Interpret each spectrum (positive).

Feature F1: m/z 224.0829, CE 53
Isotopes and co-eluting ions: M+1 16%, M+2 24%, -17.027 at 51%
56.9427 23
72.9374 24
89.0387 13 C7H5+
90.0462 3
90.9478 7
99.0000 4 C5H4Cl+
113.9641 13
115.0547 8 C9H7+
116.0623 8
125.0157 100 C7H6Cl+ loss of C5H9NO
128.0624 6
129.0698 4 C10H9+ loss of C2H6ClNO
131.9748 7
141.9589 5
152.0630 4
153.0703 6
159.9690 4
163.0320 3
165.0116 4
179.0628 10 C11H12Cl+ loss of CH3NO
207.0582 14 C12H12ClO+ loss of NH3
224.0845 9 precursor
Result: The ion is C12H15ClNO+. Class: Benzene and substituted derivatives. Elutes at 663 s.

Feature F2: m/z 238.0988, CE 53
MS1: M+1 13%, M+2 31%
89.0388 12 C7H5+
90.0467 3
98.9998 5 C5H4Cl+
115.0546 10 C9H7+
116.0623 7
125.0156 100 C7H6Cl+ chlorobenzyl
128.0624 11 C10H8+•
129.0702 6 C10H9+
153.0705 4
163.0312 5 C10H8Cl+ loss of C3H9NO
179.0624 7
207.0581 5
220.0894 8
238.0999 20 precursor
Result: Neutral formula C13H16ClNO ([M+H]+); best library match Ketamine, SMILES CNC1(c2ccccc2Cl)CCCCC1=O. Compound class: Benzenoids / Benzene and substituted derivatives. Elutes at 709 s.

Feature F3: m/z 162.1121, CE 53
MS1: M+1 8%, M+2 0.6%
57.0340 15 C3H5O+
58.0374 5
58.0656 38 C3H8N+
59.0381 5
59.0690 7
59.0734 17
60.0813 100 C3H10N+
61.0846 22
62.0879 5
85.0287 23 C4H5O2+ loss of C3H11NO
86.0321 12
87.0327 30
102.0917 30 C5H12NO+ loss of C2H4O2
103.0393 7 C4H7O3+ loss of C3H9N
103.0951 8
104.0427 24
104.0964 11
105.0435 93
Result: The ion is C7H16NO3+. Class: Organonitrogen compounds. Elutes at 654 s.

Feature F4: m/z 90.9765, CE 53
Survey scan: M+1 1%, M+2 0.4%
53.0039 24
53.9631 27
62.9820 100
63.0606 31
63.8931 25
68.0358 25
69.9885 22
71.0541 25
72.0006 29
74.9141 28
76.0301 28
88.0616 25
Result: No confident match or formula. Elutes at 689 s.

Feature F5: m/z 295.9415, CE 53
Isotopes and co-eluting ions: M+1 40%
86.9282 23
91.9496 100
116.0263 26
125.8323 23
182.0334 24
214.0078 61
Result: Unknown. Elutes at 709 s.

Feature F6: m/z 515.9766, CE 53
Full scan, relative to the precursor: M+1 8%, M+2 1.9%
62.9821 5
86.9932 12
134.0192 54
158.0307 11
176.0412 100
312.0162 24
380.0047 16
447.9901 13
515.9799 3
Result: Unknown. Elutes at 686 s.

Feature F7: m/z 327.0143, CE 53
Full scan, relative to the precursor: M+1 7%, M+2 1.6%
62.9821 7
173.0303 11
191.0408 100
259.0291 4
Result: No annotation. Elutes at 716 s.

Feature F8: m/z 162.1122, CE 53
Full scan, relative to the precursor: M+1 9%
57.0339 10 C3H5O+
58.0656 20 C3H8N+
59.0734 9
60.0812 41 C3H10N+
75.9739 2
85.0287 29 C4H5O2+ loss of C3H11NO
102.0918 22 C5H12NO+ loss of C2H4O2
103.0393 37 C4H7O3+ loss of C3H9N
162.1130 100 precursor
Result: The ion is C7H16NO3+. Class: Organonitrogen compounds. Elutes at 699 s.

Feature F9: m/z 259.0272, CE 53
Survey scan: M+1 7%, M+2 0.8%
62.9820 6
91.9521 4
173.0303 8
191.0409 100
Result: Unknown. Elutes at 718 s.

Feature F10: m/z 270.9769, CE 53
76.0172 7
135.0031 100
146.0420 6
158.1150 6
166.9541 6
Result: Not annotated. Elutes at 699 s.

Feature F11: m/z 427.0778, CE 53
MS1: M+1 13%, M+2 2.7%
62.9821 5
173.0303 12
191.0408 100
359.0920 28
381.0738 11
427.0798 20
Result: Unknown. Elutes at 719 s.

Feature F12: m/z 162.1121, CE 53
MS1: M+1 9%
55.0186 3 C3H3O+
57.0339 11 C3H5O+
58.0656 23 C3H8N+
59.0734 11
60.0812 53 C3H10N+
85.0286 28 C4H5O2+ loss of C3H11NO
87.8902 2
102.0917 22 C5H12NO+ loss of C2H4O2
103.0393 43 C4H7O3+ loss of C3H9N
162.1129 100 precursor
Result: The ion is C7H16NO3+. Class: Organonitrogen compounds. Elutes at 676 s.

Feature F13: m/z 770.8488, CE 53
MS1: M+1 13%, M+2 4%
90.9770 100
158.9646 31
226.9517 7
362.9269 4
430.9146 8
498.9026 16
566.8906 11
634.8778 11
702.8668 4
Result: Not annotated. Elutes at 673 s.

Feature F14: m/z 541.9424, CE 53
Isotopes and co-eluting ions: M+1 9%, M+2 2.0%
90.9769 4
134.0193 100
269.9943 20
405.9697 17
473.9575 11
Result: Unknown. Elutes at 677 s.

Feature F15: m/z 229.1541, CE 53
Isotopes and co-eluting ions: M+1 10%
58.0656 18 C3H8N+
59.0734 3
60.0812 8 C3H10N+
68.0498 4 C4H6N+
70.0655 100 C4H8N+
96.0810 13 C6H10N+
114.0556 4 C5H8NO2+
124.0760 3
142.0867 27 C7H12NO2+ loss of C4H9NO
229.1553 74 precursor
Result: The ion is C11H21N2O3+. Class: Carboxylic acids and derivatives. Elutes at 666 s.
Candidates for C11H20N2O3 [M]+, with the chance of each: Tmap, CC(C(=O)N1CCCC1C(=O)[O-])[N+](C)(C)C, p=30%; something else, p=70%

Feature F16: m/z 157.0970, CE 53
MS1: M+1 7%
70.0655 100 C4H8N+ loss of C3H5NO2
116.0710 13 C5H10NO2+ loss of C2H3N
157.0977 35 precursor
Result: Likely formula C7H12N2O2 ([M+H]+, ion C7H13N2O2+). Class: Carboxylic acids and derivatives. Elutes at 663 s.

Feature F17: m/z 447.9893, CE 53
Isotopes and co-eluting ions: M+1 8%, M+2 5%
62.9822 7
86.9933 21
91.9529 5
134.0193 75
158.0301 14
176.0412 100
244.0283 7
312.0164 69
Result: No confident match or formula. Elutes at 686 s.

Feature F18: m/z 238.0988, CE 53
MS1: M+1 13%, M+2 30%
67.0546 3 C5H7+
89.0389 12 C7H5+
90.0468 3
98.9999 4 C5H4Cl+
115.0545 7 C9H7+
116.0625 10
125.0157 100 C7H6Cl+ chlorobenzyl
128.0623 9
129.0701 6 C10H9+
149.0159 3 C9H6Cl+ loss of C4H11NO
152.0268 3 C8H7ClN+ loss of C5H10O
153.0706 3
163.0314 6 C10H8Cl+ loss of C3H9NO
179.0631 7
197.0906 4
207.0576 4
220.0893 6
238.1001 17 precursor
Result: Ketamine, C13H16ClNO, [M+H]+, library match (level 2). SMILES CNC1(c2ccccc2Cl)CCCCC1=O No standard was run, so an isomer is possible. (Benzenoids > Benzene and substituted derivatives). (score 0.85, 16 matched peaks). Elutes at 686 s.

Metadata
Organism: Rattus norvegicus
Acquired on: Thermo Q Exactive Orbitrap
Study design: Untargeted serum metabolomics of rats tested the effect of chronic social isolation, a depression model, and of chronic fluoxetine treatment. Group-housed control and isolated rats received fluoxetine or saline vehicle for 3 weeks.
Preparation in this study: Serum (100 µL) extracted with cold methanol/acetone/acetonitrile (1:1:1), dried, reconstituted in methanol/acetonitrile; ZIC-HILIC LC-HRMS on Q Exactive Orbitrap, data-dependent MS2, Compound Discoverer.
Material: serum
Time: 3 weeks treatment
Health: control (group housed)
Treatment: vehicle (saline)
Dataset: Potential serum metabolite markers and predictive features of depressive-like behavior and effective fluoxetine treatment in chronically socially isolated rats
